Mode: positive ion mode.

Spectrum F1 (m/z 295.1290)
| 295.1289 | 38 | "C14H19N2O5+ (precursor)"
| 278.1024 | 19 | "C14H16NO5+ (NH3 lost)"
| 256.0855 | 9 |
| 251.1388 | 16 | "C13H19N2O3+ (CO2 lost)"
| 180.1020 | 26 | "C10H14NO2+"
| 166.0864 | 12 | "C9H12NO2+"
| 122.0715 | 9 |
| 120.0811 | 39 | "C8H10N+"
| 86.0965 | 100 | "C5H12N+"
| 84.0809 | 15 | "C5H10N+"
Result: Ion C14H19N2O5+, likely [M+H]+ of C14H18N2O5; structure open. Class: Carboxylic acids and derivatives. Elutes at 0.9 min.
Chance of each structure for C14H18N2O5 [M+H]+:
0.20 Aspartame, COC(=O)C(Cc1ccccc1)NC(=O)C(N)CC(=O)O
0.07 Glutamylphenylalanine, NC(CCC(=O)NC(Cc1ccccc1)C(=O)O)C(=O)O
0.05 4-amino-4-[(1-carboxy-2-phenylethyl)carbamoyl]butanoic acid, NC(CCC(=O)O)C(=O)NC(Cc1ccccc1)C(=O)O
0.68 none of these

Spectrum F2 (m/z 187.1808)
| 187.1808 | 60 | "C10H23N2O+ (precursor)"
| 170.1541 | 41 | "C10H20NO+ (NH3 lost)"
| 146.0603 | 32 |
| 144.0811 | 5 |
| 118.0653 | 6 |
| 103.1231 | 9 | "C5H15N2+ (C5H8O lost)"
| 87.0998 | 5 |
| 86.0965 | 100 | "C5H12N+"
| 85.0649 | 8 | "C5H9O+"
| 57.0703 | 6 | "C4H9+"
Result: Composition C10H23N2O+; not identified further. Class: Carboximidic acids and derivatives. Elutes at 0.9 min.

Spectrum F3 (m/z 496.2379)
| 479.2321 | 14 |
| 478.2284 | 48 | "C21H36NO11+ (H2O lost)"
| 317.1791 | 19 |
| 316.1756 | 100 | "C15H26NO6+"
| 298.1652 | 24 | "C15H24NO5+"
| 262.1437 | 29 | "C15H20NO3+"
| 250.1439 | 18 | "C14H20NO3+"
| 166.1228 | 62 | "C10H16NO+"
| 154.1228 | 23 | "C9H16NO+"
| 85.0286 | 17 | "C4H5O2+"
Result: Ion C21H38NO12+, likely [M+H]+ of C21H37NO12; structure open. Class: Organooxygen compounds. Elutes at 1.0 min.

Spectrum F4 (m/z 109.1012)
| 109.1013 | 72 | "C8H13+ (precursor)"
| 105.0034 | 12 |
| 100.0244 | 8 |
| 96.0093 | 7 |
| 93.0699 | 8 | "C7H9+ (CH4 lost)"
| 87.0041 | 70 |
| 81.0700 | 21 | "C6H9+ (C2H4 lost)"
| 77.9989 | 8 |
| 67.0546 | 100 | "C5H7+ (C3H6 lost)"
| 55.0547 | 7 | "C4H7+ (C4H6 lost)"
Result: Composition C8H13+; not identified further. Elutes at 1.0 min.

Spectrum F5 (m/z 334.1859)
| 334.1860 | 54 | "C15H28NO7+ (precursor)"
| 317.1788 | 19 |
| 316.1754 | 100 | "C15H26NO6+ (H2O lost)"
| 298.1649 | 12 | "C15H24NO5+ (2 H2O lost)"
| 280.1543 | 8 | "C15H22NO4+ (3 H2O lost)"
| 262.1437 | 18 | "C15H20NO3+ (H8O4 lost)"
| 250.1437 | 5 | "C14H20NO3+ (CH8O4 lost)"
| 196.1336 | 7 | "C11H18NO2+"
| 166.1227 | 38 | "C10H16NO+"
| 154.1227 | 12 | "C9H16NO+"
Result: Ion C15H28NO7+, likely [M+H]+ of C15H27NO7; structure open. Elutes at 1.0 min.

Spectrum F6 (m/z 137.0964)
| 137.0965 | 100 | "C9H13O+ (precursor)"
| 119.0858 | 38 | "C9H11+ (H2O lost)"
| 109.1013 | 17 | "C8H13+ (CO lost)"
| 95.0855 | 18 | "C7H11+ (C2H2O lost)"
| 93.0699 | 35 | "C7H9+ (C2H4O lost)"
| 91.0542 | 45 | "C7H7+ (C2H6O lost)"
| 81.0700 | 9 | "C6H9+ (C3H4O lost)"
| 79.0544 | 6 | "C6H7+ (C3H6O lost)"
| 67.0546 | 32 | "C5H7+ (C4H6O lost)"
| 55.0184 | 78 | "C3H3O+ (C6H10 lost)"
Result: Composition C9H13O+; not identified further. Elutes at 1.1 min.

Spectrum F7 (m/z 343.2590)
| 173.1367 | 10 |
| 172.1333 | 100 | "C9H18NO2+"
| 155.1260 | 3 |
| 154.1227 | 23 | "C9H16NO+"
| 137.0964 | 4 | "C9H13O+"
Result: Composition C18H35N2O4+; not identified further. Class: Carboxylic acids and derivatives. Elutes at 1.1 min.

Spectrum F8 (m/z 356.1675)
| 356.1680 | 78 | "C15H27NNaO7+ (precursor)"
| 339.1608 | 15 |
| 338.1575 | 100 | "C15H25NNaO6+ (H2O lost)"
| 320.1469 | 41 |
| 248.1259 | 14 | "C12H19NNaO3+"
| 236.1257 | 80 | "C11H19NNaO3+"
| 218.1152 | 11 | "C11H17NNaO2+"
| 194.1156 | 39 | "C9H17NNaO2+"
| 143.0317 | 25 | "C4H8NaO4+"
| 70.0654 | 11 | "C4H8N+"
Result: Ion C15H27NNaO7+, likely [M+Na]+ of C15H27NO7; structure open. Elutes at 1.1 min.

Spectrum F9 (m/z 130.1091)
| 130.1091 | 77 | "C4H12N5+ (precursor)"
| 113.9639 | 16 |
| 113.0823 | 12 | "C4H9N4+ (NH3 lost)"
| 88.0870 | 19 | "C3H10N3+ (CH2N2 lost)"
| 87.0041 | 14 |
| 86.0965 | 17 |
| 85.0510 | 21 |
| 84.0445 | 17 |
| 71.0607 | 32 | "C3H7N2+ (CH5N3 lost)"
| 60.0561 | 100 |
Result: Ion C4H12N5+, likely [M+H]+ of C4H11N5; structure open. Class: Organonitrogen compounds. Elutes at 1.2 min.

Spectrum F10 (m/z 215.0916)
| 197.0816 | 7 | "C10H13O4+ (H2O lost)"
| 179.0705 | 4 |
| 156.0737 | 8 |
| 155.0704 | 100 | "C8H11O3+ (C2H4O2 lost)"
| 151.0756 | 6 | "C9H11O2+ (CH2O2 + H2O lost)"
| 137.0601 | 10 | "C8H9O2+ (C2H6O3 lost)"
| 133.0651 | 6 | "C9H9O+ (CH6O4 lost)"
| 125.0599 | 5 | "C7H9O2+ (C3H6O3 lost)"
| 109.0650 | 13 | "C7H9O+"
| 81.0700 | 5 | "C6H9+"
Result: Ion C10H15O5+, likely [M+H]+ of C10H14O5; structure open. Elutes at 1.3 min.

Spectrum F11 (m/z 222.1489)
| 222.1490 | 100 | "C13H20NO2+ (precursor)"
| 200.9728 | 3 |
| 177.9568 | 3 |
| 155.9748 | 4 |
| 136.0760 | 3 | "C8H10NO+ (C5H10O lost)"
| 123.1000 | 4 |
| 122.0966 | 57 | "C8H12N+"
| 101.0598 | 12 | "C5H9O2+"
| 83.0493 | 3 | "C5H7O+"
| 55.0547 | 9 | "C4H7+"
Result: Composition C13H20NO2+; not identified further. Elutes at 1.3 min.
Chance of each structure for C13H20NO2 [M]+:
0.14 Cc1cc(C)[n+](CCCCC(=O)O)c(C)c1 (in silico)
0.86 none of these

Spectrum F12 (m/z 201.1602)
| 201.1602 | 28 | "C10H21N2O2+ (precursor)"
| 159.1493 | 28 | "C8H19N2O+ (C2H2O lost)"
| 146.1371 | 8 |
| 145.1338 | 100 | "C7H17N2O+ (piece *NCCCCCNC(C)=O)"
| 142.1230 | 27 | "C8H16NO+ (piece *CCCCCNC(=O)CC)"
| 131.9746 | 4 |
| 129.1105 | 6 |
| 128.1073 | 65 | "C7H14NO+ (C3H7NO lost)"
| 87.0999 | 5 |
| 86.0965 | 77 | "C5H12N+"
Result: [M+H]+ of C10H20N2O2; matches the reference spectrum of CCC(=O)NCCCCCNC(C)=O. Elutes at 1.3 min.

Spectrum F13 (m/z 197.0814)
| 197.0813 | 84 | "C10H13O4+ (precursor)"
| 179.0707 | 57 | "C10H11O3+ (H2O lost)"
| 155.0705 | 47 | "C8H11O3+ (C2H2O lost)"
| 151.0755 | 100 | "C9H11O2+ (CH2O2 lost)"
| 133.0651 | 87 | "C9H9O+ (CH2O2 + H2O lost)"
| 125.0599 | 39 | "C7H9O2+ (C3H4O2 lost)"
| 123.0807 | 50 | "C8H11O+ (C2H2O3 lost)"
| 109.0651 | 43 | "C7H9O+ (C3H4O3 lost)"
| 105.0701 | 50 | "C8H9+ (C2H4O4 lost)"
| 55.0184 | 49 | "C3H3O+"
Result: Composition C10H13O4+; not identified further. Elutes at 1.3 min.

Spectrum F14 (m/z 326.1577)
| 326.1576 | 100 | "C14H25NNaO6+ (precursor)"
| 309.1497 | 19 |
| 308.1470 | 64 | "C14H23NNaO5+ (H2O lost)"
| 290.1364 | 61 |
| 236.1257 | 97 | "C11H19NNaO3+ (C3H6O3 lost)"
| 218.1151 | 10 | "C11H17NNaO2+"
| 194.1157 | 78 | "C9H17NNaO2+"
| 113.0211 | 16 | "C3H6NaO3+"
| 84.0807 | 15 | "C5H10N+"
| 70.0655 | 18 | "C4H8N+"
Result: Ion C14H25NNaO6+, likely [M+Na]+ of C14H25NO6; structure open. Elutes at 1.3 min.
Chance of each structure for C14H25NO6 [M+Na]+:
0.29 CC(C)CC1CC(=O)N(CC2(O)OCC(O)C(O)C2O)C1
0.71 none of these

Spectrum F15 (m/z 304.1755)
| 304.1754 | 78 | "C14H26NO6+ (precursor)"
| 287.1683 | 17 |
| 286.1649 | 100 | "C14H24NO5+ (H2O lost)"
| 268.1543 | 27 | "C14H22NO4+ (2 H2O lost)"
| 251.1472 | 6 |
| 250.1438 | 42 | "C14H20NO3+ (3 H2O lost)"
| 232.1333 | 9 | "C14H18NO2+ (H8O4 lost)"
| 166.1228 | 43 | "C10H16NO+"
| 154.1228 | 34 | "C9H16NO+"
| 97.0285 | 15 | "C5H5O2+"
Result: Ion C14H26NO6+, likely [M+H]+ of C14H25NO6; structure open. Elutes at 1.4 min.
Chance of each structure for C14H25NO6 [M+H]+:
0.14 O=C(O)CC1(CNCC2(O)OCC(O)C2O)CCCCC1 (in silico)
0.03 CC(C)CC1CC(=O)N(CC2(O)OCC(O)C(O)C2O)C1
0.83 none of these

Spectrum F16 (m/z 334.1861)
| 334.1862 | 59 | "C15H28NO7+ (precursor)"
| 317.1791 | 19 |
| 316.1756 | 100 | "C15H26NO6+ (H2O lost)"
| 298.1650 | 20 | "C15H24NO5+ (2 H2O lost)"
| 280.1545 | 10 | "C15H22NO4+ (3 H2O lost)"
| 262.1439 | 16 | "C15H20NO3+ (H8O4 lost)"
| 250.1439 | 13 | "C14H20NO3+ (CH8O4 lost)"
| 166.1228 | 74 | "C10H16NO+"
| 154.1228 | 21 | "C9H16NO+"
| 97.0285 | 10 | "C5H5O2+"
Result: Ion C15H28NO7+, likely [M+H]+ of C15H27NO7; structure open. Elutes at 1.4 min.

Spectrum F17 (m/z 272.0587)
| 272.0595 | 11 | "C11H14NO5S+ (precursor)"
| 226.0531 | 15 | "C10H12NO3S+ (CH2O2 lost)"
| 209.0466 | 12 |
| 208.0430 | 100 | "C10H10NO2S+ (CH2O2 + H2O lost)"
| 194.0282 | 6 | "C9H8NO2S+ (C2H6O3 lost)"
| 192.9114 | 7 |
| 182.0272 | 13 | "C8H8NO2S+ (C3H6O3 lost)"
| 167.0167 | 8 | "C8H7O2S+"
| 166.0323 | 59 | "C8H8NOS+"
| 140.0168 | 26 | "C6H6NOS+"
Result: Ion C11H14NO5S+, likely [M+H]+ of C11H13NO5S; structure open. Elutes at 1.4 min.
Chance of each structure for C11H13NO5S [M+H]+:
0.22 CC(=O)Nc1ccc(O)c(SCC(O)C(=O)O)c1 (in silico)
0.78 none of these

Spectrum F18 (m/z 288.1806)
| 288.1807 | 100 | "C14H26NO5+ (precursor)"
| 270.1700 | 81 | "C14H24NO4+ (H2O lost)"
| 244.1542 | 26 | "C12H22NO4+ (C2H4O lost)"
| 226.8937 | 10 |
| 208.1336 | 19 | "C12H18NO2+ (C2H8O3 lost)"
| 172.1334 | 22 | "C9H18NO2+"
| 166.1230 | 14 | "C10H16NO+"
| 154.1228 | 40 | "C9H16NO+"
| 90.9767 | 21 |
| 84.0809 | 14 | "C5H10N+"
Result: Ion C14H26NO5+, likely [M+H]+ of C14H25NO5; structure open. Elutes at 1.4 min.

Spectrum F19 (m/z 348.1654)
| 348.1654 | 100 | "C15H26NO8+ (precursor)"
| 330.1549 | 40 | "C15H24NO7+ (H2O lost)"
| 312.1443 | 21 | "C15H22NO6+ (2 H2O lost)"
| 295.1371 | 7 |
| 294.1335 | 32 | "C15H20NO5+ (3 H2O lost)"
| 216.0971 | 7 |
| 196.1338 | 9 | "C11H18NO2+"
| 166.1229 | 50 | "C10H16NO+"
| 154.1229 | 14 | "C9H16NO+"
| 97.0285 | 17 | "C5H5O2+"
Result: Composition C15H26NO8+; not identified further. Elutes at 1.4 min.

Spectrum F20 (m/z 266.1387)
| 266.1387 | 100 | "C14H20NO4+ (precursor)"
| 181.1056 | 7 |
| 180.1022 | 62 | "C10H14NO2+ (C4H6O2 lost)"
| 148.0760 | 4 | "C9H10NO+"
| 144.0481 | 13 |
| 123.0748 | 6 |
| 122.0715 | 58 |
| 121.0844 | 9 |
| 120.0810 | 63 | "C8H10N+"
| 87.0441 | 35 | "C4H7O2+"
Result: Composition C14H20NO4+; not identified further. Elutes at 1.6 min.

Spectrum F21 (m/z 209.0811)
| 191.0710 | 7 | "C11H11O3+ (H2O lost)"
| 181.0978 | 7 |
| 150.0631 | 10 |
| 149.0599 | 100 | "C9H9O2+ (C2H4O2 lost)"
| 147.0446 | 8 | "C9H7O2+ (C2H6O2 lost)"
| 136.0761 | 6 |
| 131.0495 | 42 | "C9H7O+ (C2H6O3 lost)"
| 123.0443 | 20 | "C7H7O2+ (C4H6O2 lost)"
| 103.0545 | 5 | "C8H7+"
| 96.0444 | 14 |
Result: Composition C11H13O4+; not identified further. Elutes at 1.6 min.

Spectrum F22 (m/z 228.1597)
| 228.1595 | 22 | "C12H22NO3+ (precursor)"
| 211.1525 | 15 |
| 210.1492 | 100 | "C12H20NO2+ (H2O lost)"
| 192.1389 | 4 | "C12H18NO+ (2 H2O lost)"
| 183.1133 | 3 |
| 166.1228 | 7 | "C10H16NO+ (C2H6O2 lost)"
| 137.0966 | 4 |
| 86.0965 | 4 |
| 74.0604 | 4 |
| 70.0654 | 5 | "C4H8N+"
Result: Ion C12H22NO3+, likely [M+H]+ of C12H21NO3; structure open. Elutes at 1.7 min.

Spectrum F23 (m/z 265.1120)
| 265.1121 | 2 | "C12H17N4OS+ (precursor)"
| 180.1022 | 27 |
| 148.0759 | 2 |
| 144.0481 | 28 | "C6H10NOS+"
| 123.0748 | 6 |
| 122.0715 | 100 | "C6H8N3+"
| 120.0810 | 21 | "C8H10N+"
| 87.0442 | 11 |
| 81.0449 | 3 |
| 72.0811 | 3 |
Result: Composition C12H17N4OS+; not identified further. Class: Diazines. Elutes at 1.7 min.

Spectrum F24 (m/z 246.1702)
| 246.1702 | 21 | "C12H24NO4+ (precursor)"
| 228.1595 | 79 | "C12H22NO3+ (H2O lost)"
| 224.9274 | 31 |
| 214.1440 | 49 | "C11H20NO3+ (CH4O lost)"
| 211.1529 | 16 |
| 210.1493 | 93 | "C12H20NO2+ (2 H2O lost)"
| 196.1336 | 44 | "C11H18NO2+ (CH6O2 lost)"
| 156.0809 | 32 |
| 124.0872 | 25 |
| 86.0965 | 100 | "C5H12N+"
Result: Composition C12H24NO4+; not identified further. Elutes at 1.8 min.

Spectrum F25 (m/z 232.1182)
| 158.0965 | 35 |
| 158.0812 | 62 | "C7H12NO3+ (C3H6O2 lost)"
| 148.0607 | 77 | "C5H10NO4+ (C5H8O lost)"
| 130.0502 | 100 | "C5H8NO3+"
| 102.0550 | 44 | "C4H8NO2+"
| 100.0757 | 23 | "C5H10NO+"
| 86.0965 | 28 | "C5H12N+"
| 84.0445 | 65 | "C4H6NO+"
| 72.0811 | 40 | "C4H10N+"
| 57.0704 | 17 | "C4H9+"
Result: Ion C10H18NO5+, likely [M+H]+ of C10H17NO5; structure open. Class: Carboxylic acids and derivatives. Elutes at 2.0 min.
Chance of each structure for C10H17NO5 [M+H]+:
0.19 CC(C)CC(=O)NC(CCC(=O)O)C(=O)O
0.06 Glu-C5:0, CCCCC(=O)NC(CCC(=O)O)C(=O)O (in silico)
0.75 none of these

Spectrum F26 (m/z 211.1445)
| 211.1447 | 42 | "C11H19N2O2+ (precursor)"
| 195.1228 | 18 |
| 194.1183 | 100 | "C11H16NO2+ (NH3 lost)"
| 149.0600 | 14 |
| 141.0549 | 19 |
| 123.0443 | 18 | "C7H7O2+ (C4H12N2 lost)"
| 88.0758 | 33 | "C4H10NO+"
| 86.0965 | 20 | "C5H12N+"
| 72.0811 | 12 | "C4H10N+"
| 70.0655 | 19 | "C4H8N+"
Result: Ion C11H19N2O2+, likely [M+H]+ of C11H18N2O2; structure open. Elutes at 2.0 min.

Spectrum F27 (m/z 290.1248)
| 290.1249 | 100 | "C13H16N5O3+ (precursor)"
| 262.1301 | 53 | "C12H16N5O2+ (CO lost)"
| 247.1190 | 7 | "C12H15N4O2+ (HNCO lost)"
| 233.1035 | 8 | "C11H13N4O2+ (C2H3NO lost)"
| 231.0879 | 24 | "C11H11N4O2+ (C2H5NO lost)"
| 207.0881 | 12 | "C9H11N4O2+ (C4H5NO lost)"
| 139.0394 | 18 | "C7H7O3+"
| 123.0444 | 14 | "C7H7O2+"
| 72.0811 | 10 | "C4H10N+"
| 70.0654 | 10 | "C4H8N+"
Result: Ion formula probably C13H16N5O3+. Elutes at 2.0 min.

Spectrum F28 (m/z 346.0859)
| 346.0857 | 78 | "C16H16N3O4S+ (precursor)"
| 313.1059 | 24 | "C16H15N3O4+•"
| 212.0379 | 64 | "C9H10NO3S+"
| 186.1242 | 19 |
| 181.0739 | 8 |
| 150.0552 | 9 | "C8H8NO2+"
| 135.0556 | 100 | "C7H7N2O+"
| 86.0965 | 17 |
| 72.0811 | 21 | "C4H10N+"
| 70.0655 | 9 | "C4H8N+"
Result: Ion C16H16N3O4S+, likely [M+H]+ of C16H15N3O4S; structure open. Class: Benzimidazoles. Elutes at 2.1 min.
Chance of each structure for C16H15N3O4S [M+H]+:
0.19 COc1c(C(=O)O)cnc(CSc2nc3ccc(O)cc3[nH]2)c1C (in silico)
0.81 none of these

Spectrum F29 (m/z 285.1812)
| 285.1811 | 57 | "C14H25N2O4+ (precursor)"
| 268.1547 | 33 | "C14H22NO4+ (NH3 lost)"
| 250.1438 | 95 | "C14H20NO3+ (H2O + NH3 lost)"
| 249.1598 | 34 | "C14H21N2O2+ (2 H2O lost)"
| 166.1229 | 62 | "C10H16NO+"
| 154.1229 | 27 | "C9H16NO+"
| 116.0708 | 36 | "C5H10NO2+"
| 115.0390 | 26 | "C5H7O3+"
| 96.0444 | 74 | "C5H6NO+"
| 84.0809 | 100 | "C5H10N+"
Result: Ion formula probably C14H25N2O4+. Elutes at 2.1 min.

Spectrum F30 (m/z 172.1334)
| 172.1333 | 58 | "C9H18NO2+ (precursor)"
| 155.1260 | 11 |
| 155.1068 | 5 | "C9H15O2+ (NH3 lost)"
| 154.1227 | 100 | "C9H16NO+ (H2O lost)"
| 138.0997 | 4 |
| 137.0964 | 36 | "C9H13O+ (H2O + NH3 lost)"
| 119.0857 | 8 | "C9H11+ (2 H2O + NH3 lost)"
| 109.1013 | 4 | "C8H13+ (CH5NO2 lost)"
| 95.0855 | 7 | "C7H11+ (C2H7NO2 lost)"
| 55.0183 | 4 | "C3H3O+"
Result: gabapentin, C9H17NO2, [M+H]+, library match (level 2). SMILES NCC1(CC(=O)O)CCCCC1. Compound class: Organic acids and derivatives > Carboxylic acids and derivatives. Elutes at 2.1 min.

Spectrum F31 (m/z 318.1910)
| 318.1910 | 34 | "C15H28NO6+ (precursor)"
| 301.1839 | 18 |
| 300.1805 | 100 | "C15H26NO5+ (H2O lost)"
| 282.1699 | 21 | "C15H24NO4+ (2 H2O lost)"
| 264.1594 | 24 | "C15H22NO3+ (3 H2O lost)"
| 246.1488 | 11 | "C15H20NO2+ (H8O4 lost)"
| 196.1336 | 10 | "C11H18NO2+"
| 166.1227 | 13 | "C10H16NO+"
| 154.1227 | 22 | "C9H16NO+"
| 111.0441 | 16 | "C6H7O2+"
Result: Ion C15H28NO6+, likely [M+H]+ of C15H27NO6; structure open. Elutes at 2.1 min.

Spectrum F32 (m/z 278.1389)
| 278.1386 | 92 | "C15H20NO4+ (precursor)"
| 149.0237 | 19 | "C8H5O3+"
| 137.0966 | 18 | "C9H13O+"
| 124.0396 | 100 | "C6H6NO2+"
| 119.0858 | 32 | "C9H11+"
| 114.1028 | 22 |
| 95.0855 | 58 | "C7H11+"
| 84.0809 | 41 | "C5H10N+"
| 72.0811 | 26 | "C4H10N+"
| 70.0654 | 32 | "C4H8N+"
Result: Ion C15H20NO4+, likely [M+H]+ of C15H19NO4; structure open. Elutes at 2.2 min.

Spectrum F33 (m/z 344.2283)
| 327.2016 | 22 | "C14H31O8+ (NH3 lost)"
| 215.1028 | 10 |
| 201.1239 | 17 |
| 187.1081 | 34 |
| 177.1124 | 12 | "C8H17O4+"
| 133.0862 | 58 | "C6H13O3+"
| 89.0597 | 100 | "C4H9O2+"
| 86.0965 | 33 |
| 72.0811 | 43 |
| 70.0654 | 15 |
Result: Composition C14H34NO8+; not identified further. Class: Organooxygen compounds. Elutes at 2.2 min.

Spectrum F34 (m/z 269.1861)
| 269.1855 | 43 | "C14H25N2O3+ (precursor)"
| 253.1548 | 14 | "C13H21N2O3+ (CH4 lost)"
| 252.1595 | 14 | "C14H22NO3+ (NH3 lost)"
| 234.1487 | 24 | "C14H20NO2+ (H2O + NH3 lost)"
| 180.1387 | 18 | "C11H18NO+ (C3H7NO2 lost)"
| 154.1228 | 42 | "C9H16NO+"
| 116.0709 | 15 | "C5H10NO2+"
| 90.0550 | 100 | "C3H8NO2+"
| 86.0966 | 30 | "C5H12N+"
| 84.0809 | 18 | "C5H10N+"
Result: Ion formula probably C14H25N2O3+. Elutes at 2.2 min.

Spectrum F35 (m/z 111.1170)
| 89.0020 | 3 |
| 88.0043 | 6 |
| 87.0042 | 6 |
| 83.0856 | 3 |
| 70.9421 | 4 |
| 70.0736 | 7 |
| 70.0655 | 5 |
| 69.0702 | 100 | "C5H9+ (C3H6 lost)"
| 67.0546 | 3 |
| 55.0548 | 24 | "C4H7+ (C4H8 lost)"
Result: Composition C8H15+; not identified further. Elutes at 2.2 min.

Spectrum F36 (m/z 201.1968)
| 201.1966 | 46 | "C11H25N2O+ (precursor)"
| 184.1700 | 31 | "C11H22NO+ (NH3 lost)"
| 149.9851 | 6 |
| 132.9697 | 7 |
| 131.9746 | 16 |
| 115.9795 | 7 |
| 103.1231 | 8 | "C5H15N2+ (C6H10O lost)"
| 99.0805 | 6 | "C6H11O+"
| 86.0965 | 100 | "C5H12N+"
| 71.0858 | 7 | "C5H11+"
Result: C11H24N2O, [M+H]+: CCCCCC(=O)NCCCCCN or an isomer (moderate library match). Elutes at 2.2 min.

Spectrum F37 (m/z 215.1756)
| 215.1756 | 21 | "C11H23N2O2+ (precursor)"
| 173.1651 | 10 | "C9H21N2O+ (C2H2O lost)"
| 156.1385 | 13 | "C9H18NO+ (C2H5NO lost)"
| 146.1370 | 9 |
| 145.1338 | 100 | "C7H17N2O+ (C4H6O lost)"
| 129.1105 | 4 |
| 128.1073 | 47 | "C7H14NO+ (C4H9NO lost)"
| 86.0965 | 47 | "C5H12N+"
| 72.0448 | 4 | "C3H6NO+"
| 71.0494 | 3 | "C4H7O+"
Result: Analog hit: a known compound | CCC(=O)NCCCCCNC(C)=O | [M+H]+ | delta +14.0157 | +CH2. Ion C11H23N2O2+, neutral C11H22N2O2. Likely change: one more CH2 (methylated form or homolog). Elutes at 2.3 min.

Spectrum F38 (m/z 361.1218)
| 361.1216 | 11 | "C18H21N2O4S+ (precursor)"
| 201.1239 | 11 |
| 193.0435 | 15 | "C9H9N2OS+"
| 178.0323 | 16 | "C9H8NOS+"
| 150.0374 | 100 | "C8H8NS+"
| 149.0599 | 9 | "C9H9O2+"
| 121.0651 | 16 | "C8H9O+"
| 117.0575 | 16 | "C8H7N+•"
| 86.0965 | 9 | "C5H12N+"
| 72.0810 | 25 | "C4H10N+"
Result: Ion C18H21N2O4S+, likely [M+H]+ of C18H20N2O4S; structure open. Class: Benzothiazepines. Elutes at 2.3 min.
